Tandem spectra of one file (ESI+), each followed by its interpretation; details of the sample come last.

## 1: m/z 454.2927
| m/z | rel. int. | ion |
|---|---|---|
| 216.066 | 5 |  |
| 254.865 | 6 |  |
| 282.280 | 12 | C18H36NO+ |
| 313.272 | 100 | C19H37O3+ |
| 314.277 | 16 |  |
| 393.242 | 8 |  |
| 431.018 | 5 |  |
| 436.287 | 40 |  |
| 437.287 | 7 |  |
| 454.291 | 56 | C21H45NO7P+ precursor |
Annotation: Lipid: LPE 16:0 (C21H44NO7P, [M+H]+). Retention 8.4 min.

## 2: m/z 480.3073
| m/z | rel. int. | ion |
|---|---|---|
| 308.294 | 6 | C20H38NO+ |
| 339.288 | 65 | C21H39O3+ |
| 340.294 | 14 |  |
| 419.254 | 4 | C21H40O6P+ (C2H7NO lost) |
| 462.298 | 23 | C23H45NO6P+ (H2O lost) |
| 463.301 | 3 |  |
| 480.307 | 100 | C23H47NO7P+ precursor |
Annotation: Lipid: LPE 18:1 (C23H46NO7P, [M+H]+). Retention 8.6 min.

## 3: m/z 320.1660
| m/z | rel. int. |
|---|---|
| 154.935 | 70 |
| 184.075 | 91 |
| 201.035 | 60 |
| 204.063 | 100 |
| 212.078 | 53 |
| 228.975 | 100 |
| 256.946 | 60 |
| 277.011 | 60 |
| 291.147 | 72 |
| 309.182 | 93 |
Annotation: Unknown. Retention 9.2 min.

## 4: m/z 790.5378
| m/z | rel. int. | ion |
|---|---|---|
| 184.072 | 100 | C5H15NO4P+ |
| 186.075 | 10 |  |
| 617.548 | 9 | C40H73O4+ |
| 641.867 | 11 |  |
| 649.516 | 41 | C43H69O4+ |
| 650.527 | 18 | C39H73NO4P+ |
| 651.532 | 7 |  |
| 786.603 | 11 |  |
| 787.598 | 10 |  |
| 790.542 | 35 | C45H77NO8P+ precursor |
Annotation: The ion is C45H77NO8P+. Likely class: Glycerophospholipids. (p = 0.99). Retention 8.9 min.

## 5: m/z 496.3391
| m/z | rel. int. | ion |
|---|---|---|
| 104.106 | 12 | C5H14NO+ |
| 124.998 | 3 |  |
| 184.072 | 39 | C5H15NO4P+ |
| 185.075 | 2 |  |
| 313.272 | 2 | C19H37O3+ |
| 478.329 | 3 | C24H49NO6P+ (H2O lost) |
| 496.339 | 100 | C24H51NO7P+ precursor |
Annotation: Fragments are those of a lysophosphatidylcholine. Mass fits LPC 16:0, C24H50NO7P, as [M+H]+. Branching and the place of the chain on the backbone are not determined. Retention 8.4 min.

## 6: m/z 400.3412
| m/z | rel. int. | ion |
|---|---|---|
| 85.027 | 21 |  |
| 86.030 | 1 |  |
| 144.101 | 2 | C7H14NO2+ |
| 184.072 | 1 |  |
| 299.161 | 1 |  |
| 341.266 | 5 | C20H37O4+ (C3H9N lost) |
| 371.280 | 1 |  |
| 379.257 | 1 |  |
| 388.251 | 1 |  |
| 400.341 | 100 | C23H46NO4+ precursor |
Annotation: acylcarnitine; CAR 16:0; C23H45NO4; [M+H]+. Retention 8.8 min.

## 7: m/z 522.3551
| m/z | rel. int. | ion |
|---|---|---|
| 104.105 | 12 | C5H14NO+ |
| 124.999 | 3 | C2H6O4P+ |
| 184.072 | 44 | C5H15NO4P+ |
| 185.076 | 2 |  |
| 258.108 | 2 | C8H21NO6P+ |
| 339.287 | 4 | C21H39O3+ |
| 504.345 | 4 | C26H51NO6P+ (H2O lost) |
| 522.355 | 100 | C26H53NO7P+ precursor |
Annotation: LPC 18:1, C26H52NO7P, [M+H]+; lysophosphatidylcholine by its class-specific fragments. Retention 8.6 min.

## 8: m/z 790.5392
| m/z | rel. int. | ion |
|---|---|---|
| 93.068 | 9 |  |
| 125.002 | 9 |  |
| 184.073 | 100 | C5H15NO4P+ |
| 354.278 | 10 | C24H36NO+ |
| 617.545 | 17 | C40H73O4+ |
| 649.520 | 86 | C43H69O4+ |
| 650.521 | 34 |  |
| 787.599 | 18 |  |
| 788.426 | 7 |  |
| 790.543 | 46 | C45H77NO8P+ precursor |
Annotation: The ion is C45H77NO8P+. Likely class: Glycerophospholipids. (p = 0.99). Retention 8.7 min.

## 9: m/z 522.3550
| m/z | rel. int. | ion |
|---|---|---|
| 124.998 | 6 |  |
| 184.072 | 100 | C5H15NO4P+ |
| 185.076 | 5 |  |
| 339.291 | 5 |  |
| 522.355 | 41 | C26H53NO7P+ precursor |
Annotation: The ion is C26H53NO7P+. (p = 1.00). Retention 8.5 min.

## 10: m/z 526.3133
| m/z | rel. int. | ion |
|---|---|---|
| 88.038 | 15 |  |
| 106.048 | 24 | C3H8NO3+ |
| 155.010 | 13 | C3H8O5P+ |
| 341.304 | 100 | C21H41O3+ |
| 342.307 | 20 |  |
| 354.299 | 10 | C21H40NO3+ |
| 421.269 | 29 | C21H42O6P+ |
| 508.301 | 21 | C24H47NO8P+ (H2O lost) |
| 524.371 | 20 |  |
| 526.314 | 54 | C24H49NO9P+ precursor |
Annotation: [M+H]+ of LPS 18:0, C24H48NO9P. (p = 0.95). Retention 9.3 min.

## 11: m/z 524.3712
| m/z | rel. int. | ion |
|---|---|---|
| 104.106 | 28 | C5H14NO+ |
| 124.999 | 10 | C2H6O4P+ |
| 184.072 | 86 | C5H15NO4P+ |
| 185.075 | 6 |  |
| 341.304 | 9 | C21H41O3+ |
| 506.356 | 5 | C26H53NO6P+ (H2O lost) |
| 524.370 | 100 | C26H55NO7P+ precursor |
Annotation: Lipid: LPC 18:0 (C26H54NO7P, [M+H]+). Retention 9.2 min.

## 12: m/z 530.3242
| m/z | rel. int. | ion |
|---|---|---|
| 93.070 | 4 | C7H9+ |
| 358.306 | 5 |  |
| 389.257 | 6 |  |
| 389.305 | 100 | C25H41O3+ |
| 390.305 | 22 |  |
| 530.321 | 24 |  |
Annotation: Lipid: LPE 22:4 (C27H48NO7P, [M+H]+). Retention 8.6 min.

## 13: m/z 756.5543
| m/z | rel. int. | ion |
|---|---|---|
| 124.999 | 9 | C2H6O4P+ |
| 184.073 | 100 | C5H15NO4P+ |
| 185.081 | 9 | C9H13O4+ |
| 756.554 | 41 | C42H79NO8P+ precursor |
Annotation: PC 34:3, C42H78NO8P, [M+H]+; phosphatidylcholine by its class-specific fragments. Retention 9.1 min.

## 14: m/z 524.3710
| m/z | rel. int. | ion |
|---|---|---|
| 184.072 | 100 | C5H15NO4P+ |
| 185.074 | 4 |  |
| 341.304 | 8 | C21H41O3+ |
| 524.372 | 46 | C26H55NO7P+ precursor |
Annotation: The ion is C26H55NO7P+. Likely class: Glycerophospholipids. (p = 1.00). Retention 9.1 min.

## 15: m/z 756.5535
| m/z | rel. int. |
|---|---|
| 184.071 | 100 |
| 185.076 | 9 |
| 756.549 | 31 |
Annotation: [M+H]+ of PC 34:3, C42H78NO8P (rule-based lipid annotation). Retention 9.1 min.

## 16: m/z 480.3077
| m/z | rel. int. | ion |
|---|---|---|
| 339.288 | 100 | C21H39O3+ |
| 340.291 | 15 |  |
| 480.307 | 14 | C23H47NO7P+ precursor |
Annotation: Level 3: LPE 18:1 | C23H46NO7P | [M+H]+. Retention 8.5 min.

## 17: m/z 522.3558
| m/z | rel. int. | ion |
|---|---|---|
| 104.106 | 18 | C5H14NO+ |
| 124.998 | 4 |  |
| 184.072 | 65 | C5H15NO4P+ |
| 185.076 | 4 |  |
| 258.109 | 5 | C8H21NO6P+ |
| 339.289 | 4 | C21H39O3+ |
| 504.344 | 4 | C26H51NO6P+ (H2O lost) |
| 522.355 | 100 | C26H53NO7P+ precursor |
Annotation: Level 3: LPC 18:1 | C26H52NO7P | [M+H]+. Retention 8.6 min.

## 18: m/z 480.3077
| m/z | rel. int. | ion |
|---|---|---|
| 308.296 | 6 |  |
| 309.297 | 5 |  |
| 339.289 | 86 | C21H39O3+ |
| 340.293 | 17 |  |
| 419.268 | 5 |  |
| 462.296 | 21 | C23H45NO6P+ (H2O lost) |
| 480.306 | 100 | C23H47NO7P+ precursor |
Annotation: [M+H]+ of LPE 18:1, C23H46NO7P (rule-based lipid annotation). Retention 8.6 min.

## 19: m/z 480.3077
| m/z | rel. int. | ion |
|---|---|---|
| 216.062 | 4 | C5H15NO6P+ |
| 308.293 | 5 | C20H38NO+ |
| 339.289 | 68 | C21H39O3+ |
| 340.291 | 15 |  |
| 419.254 | 5 | C21H40O6P+ (C2H7NO lost) |
| 462.297 | 26 | C23H45NO6P+ (H2O lost) |
| 463.295 | 6 |  |
| 480.307 | 100 | C23H47NO7P+ precursor |
Annotation: lysophosphatidylethanolamine; LPE 18:1; C23H46NO7P; [M+H]+. Retention 8.6 min.

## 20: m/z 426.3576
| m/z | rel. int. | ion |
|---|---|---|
| 85.027 | 13 | C4H5O2+ |
| 86.031 | 1 |  |
| 135.116 | 1 | C10H15+ |
| 144.098 | 1 |  |
| 241.143 | 1 | C13H21O4+ |
| 265.251 | 1 | C18H33O+ |
| 367.280 | 2 | C22H39O4+ (C3H9N lost) |
| 368.287 | 1 |  |
| 426.357 | 100 | C25H48NO4+ precursor |
Annotation: The ion is C25H48NO4+. Likely class: Fatty Acyls. (p = 1.00). Retention 9.0 min.

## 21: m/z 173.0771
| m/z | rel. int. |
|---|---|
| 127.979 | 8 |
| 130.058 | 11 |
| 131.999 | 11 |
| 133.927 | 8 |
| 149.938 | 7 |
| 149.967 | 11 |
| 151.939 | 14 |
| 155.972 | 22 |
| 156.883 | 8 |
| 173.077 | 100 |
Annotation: No confident match or formula. Retention 8.8 min.

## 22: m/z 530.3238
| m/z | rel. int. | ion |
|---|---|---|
| 188.092 | 9 | C8H14NO4+ |
| 188.913 | 7 |  |
| 216.061 | 7 | C5H15NO6P+ |
| 389.301 | 100 | C25H41O3+ |
| 390.306 | 51 |  |
| 394.700 | 8 |  |
| 411.021 | 23 |  |
| 419.176 | 8 |  |
| 511.026 | 9 |  |
| 530.317 | 26 | C27H49NO7P+ precursor |
Annotation: Fragments are those of a lysophosphatidylethanolamine. Mass fits LPE 22:4, C27H48NO7P, as [M+H]+. The chain is known only by its carbons and double bonds. Retention 8.7 min.

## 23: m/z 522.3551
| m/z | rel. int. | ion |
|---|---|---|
| 104.105 | 14 |  |
| 124.999 | 4 | C2H6O4P+ |
| 184.072 | 44 | C5H15NO4P+ |
| 339.289 | 2 | C21H39O3+ |
| 504.345 | 3 | C26H51NO6P+ (H2O lost) |
| 522.355 | 100 | C26H53NO7P+ precursor |
Annotation: [M+H]+ of LPC 18:1, C26H52NO7P (rule-based lipid annotation). Retention 8.6 min.

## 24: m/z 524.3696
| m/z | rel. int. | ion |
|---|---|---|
| 184.072 | 100 | C5H15NO4P+ |
| 185.077 | 7 |  |
| 341.303 | 29 | C21H41O3+ |
| 524.371 | 47 | C26H55NO7P+ precursor |
Annotation: The ion is C26H55NO7P+. Likely class: Glycerophospholipids. (p = 1.00). Retention 9.1 min.

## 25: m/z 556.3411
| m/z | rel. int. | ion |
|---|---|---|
| 133.091 | 14 |  |
| 145.102 | 20 | C11H13+ |
| 159.119 | 17 |  |
| 185.139 | 14 |  |
| 384.331 | 15 |  |
| 415.318 | 100 | C27H43O3+ |
| 416.323 | 38 |  |
| 504.810 | 13 |  |
| 538.321 | 13 |  |
| 556.337 | 68 | C29H51NO7P+ precursor |
Annotation: Fragments are those of a lysophosphatidylethanolamine. Mass fits LPE 24:5, C29H50NO7P, as [M+H]+. Retention 8.9 min.

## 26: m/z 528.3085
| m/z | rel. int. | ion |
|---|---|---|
| 184.070 | 6 |  |
| 356.293 | 8 | C24H38NO+ |
| 377.901 | 5 |  |
| 387.289 | 38 | C25H39O3+ |
| 388.286 | 8 |  |
| 389.312 | 11 |  |
| 495.694 | 5 |  |
| 510.299 | 11 | C27H45NO6P+ (H2O lost) |
| 526.282 | 7 |  |
| 528.310 | 100 | C27H47NO7P+ precursor |
Annotation: Ion formula probably C27H47NO7P+. Likely class: Glycerophospholipids. (p = 0.80). Retention 8.4 min.

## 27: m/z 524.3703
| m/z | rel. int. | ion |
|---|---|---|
| 88.038 | 8 | C3H6NO2+ |
| 104.106 | 19 | C5H14NO+ |
| 106.047 | 15 |  |
| 184.073 | 47 | C5H15NO4P+ |
| 341.304 | 58 | C21H41O3+ |
| 342.308 | 9 |  |
| 354.298 | 5 | C21H40NO3+ |
| 421.270 | 10 | C21H42O6P+ |
| 508.302 | 11 |  |
| 524.371 | 100 | C26H55NO7P+ precursor |
Annotation: lysophosphatidylcholine; LPC 18:0; C26H54NO7P; [M+H]+. Retention 9.3 min.

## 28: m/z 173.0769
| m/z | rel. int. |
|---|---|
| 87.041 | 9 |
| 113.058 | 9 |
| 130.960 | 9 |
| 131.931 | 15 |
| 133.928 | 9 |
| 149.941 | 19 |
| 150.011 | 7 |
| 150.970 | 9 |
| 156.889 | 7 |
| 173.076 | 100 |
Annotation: Not annotated. Retention 8.7 min.

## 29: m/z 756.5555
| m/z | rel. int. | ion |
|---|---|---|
| 184.071 | 100 | C9H12O4+• |
| 185.078 | 6 |  |
| 390.307 | 5 |  |
| 756.555 | 26 | C42H79NO8P+ precursor |
Annotation: phosphatidylcholine; PC 34:3; C42H78NO8P; [M+H]+. Retention 8.9 min.

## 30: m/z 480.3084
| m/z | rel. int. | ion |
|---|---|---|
| 104.106 | 6 |  |
| 216.059 | 4 |  |
| 308.294 | 6 | C20H38NO+ |
| 339.288 | 66 | C21H39O3+ |
| 340.292 | 14 |  |
| 419.253 | 7 | C21H40O6P+ (C2H7NO lost) |
| 462.299 | 27 | C23H45NO6P+ (H2O lost) |
| 463.298 | 7 |  |
| 480.309 | 100 | C23H47NO7P+ precursor |
Annotation: Level 3: LPE 18:1 | C23H46NO7P | [M+H]+. Retention 8.6 min.

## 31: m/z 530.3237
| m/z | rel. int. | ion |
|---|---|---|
| 173.019 | 2 | C3H10O6P+ |
| 216.060 | 3 |  |
| 315.265 | 2 | C22H35O+ |
| 358.307 | 3 |  |
| 389.305 | 26 | C25H41O3+ |
| 390.311 | 7 |  |
| 391.306 | 2 |  |
| 512.313 | 19 | C27H47NO6P+ (H2O lost) |
| 513.313 | 6 |  |
| 530.323 | 100 | C27H49NO7P+ precursor |
Annotation: Lipid: LPE 22:4 (C27H48NO7P, [M+H]+). Retention 8.7 min.

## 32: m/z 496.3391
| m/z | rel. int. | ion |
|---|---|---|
| 104.106 | 15 | C5H14NO+ |
| 124.998 | 3 | C2H6O4P+ |
| 184.072 | 40 | C5H15NO4P+ |
| 185.078 | 2 |  |
| 313.273 | 4 | C19H37O3+ |
| 478.328 | 4 | C24H49NO6P+ (H2O lost) |
| 496.339 | 100 | C24H51NO7P+ precursor |
Annotation: Level 3: LPC 16:0 | C24H50NO7P | [M+H]+. Retention 8.5 min.

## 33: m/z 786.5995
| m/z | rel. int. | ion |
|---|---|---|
| 125.000 | 5 | C2H6O4P+ |
| 184.072 | 100 | C5H15NO4P+ |
| 185.074 | 5 |  |
| 195.003 | 4 |  |
| 617.547 | 5 | C40H73O4+ |
| 649.518 | 13 |  |
| 784.585 | 14 |  |
| 786.600 | 22 | C44H85NO8P+ precursor |
Annotation: Level 3: PC 36:2 | C44H84NO8P | [M+H]+. Retention 9.3 min.

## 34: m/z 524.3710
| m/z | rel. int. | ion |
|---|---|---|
| 124.998 | 8 | C2H6O4P+ |
| 184.072 | 100 | C5H15NO4P+ |
| 185.075 | 5 |  |
| 524.370 | 76 | C26H55NO7P+ precursor |
Annotation: The ion is C26H55NO7P+. Likely class: Glycerophospholipids. (p = 1.00). Retention 9.0 min.

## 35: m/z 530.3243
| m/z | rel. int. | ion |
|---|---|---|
| 389.305 | 100 | C25H41O3+ |
| 390.308 | 18 |  |
| 530.324 | 28 | C27H49NO7P+ precursor |
Annotation: [M+H]+ of LPE 22:4, C27H48NO7P (rule-based lipid annotation). The chain is known only by its carbons and double bonds. Retention 8.6 min.

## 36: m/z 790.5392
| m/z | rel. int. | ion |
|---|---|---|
| 184.071 | 100 | C5H15NO4P+ |
| 185.073 | 13 |  |
| 264.271 | 9 |  |
| 354.279 | 10 | C24H36NO+ |
| 617.545 | 18 | C40H73O4+ |
| 649.518 | 69 | C43H69O4+ |
| 650.519 | 26 |  |
| 786.595 | 15 |  |
| 787.603 | 28 |  |
| 790.542 | 40 | C45H77NO8P+ precursor |
Annotation: The ion is C45H77NO8P+. Likely class: Glycerophospholipids. (p = 0.98). Retention 8.7 min.

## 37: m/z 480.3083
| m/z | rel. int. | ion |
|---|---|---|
| 97.101 | 4 | C7H13+ |
| 339.288 | 100 | C21H39O3+ |
| 340.294 | 19 |  |
| 480.308 | 15 | C23H47NO7P+ precursor |
Annotation: Level 3: LPE 18:1 | C23H46NO7P | [M+H]+. Retention 8.5 min.

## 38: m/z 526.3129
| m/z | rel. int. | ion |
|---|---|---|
| 88.038 | 14 | C3H6NO2+ |
| 106.048 | 18 | C3H8NO3+ |
| 155.009 | 10 | C3H8O5P+ |
| 184.073 | 15 | C5H15NO4P+ |
| 341.304 | 100 | C21H41O3+ |
| 342.307 | 21 |  |
| 421.272 | 20 | C21H42O6P+ |
| 508.302 | 25 | C24H47NO8P+ (H2O lost) |
| 524.372 | 33 |  |
| 526.312 | 53 | C24H49NO9P+ precursor |
Annotation: [M+H]+ of LPS 18:0, C24H48NO9P. (p = 0.95). Retention 9.3 min.

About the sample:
Sample origin: Mus musculus
Mass spectrometer: Bruker impact HD (Q-TOF)
Sample metadata: time: embryonic day 15.5
Title: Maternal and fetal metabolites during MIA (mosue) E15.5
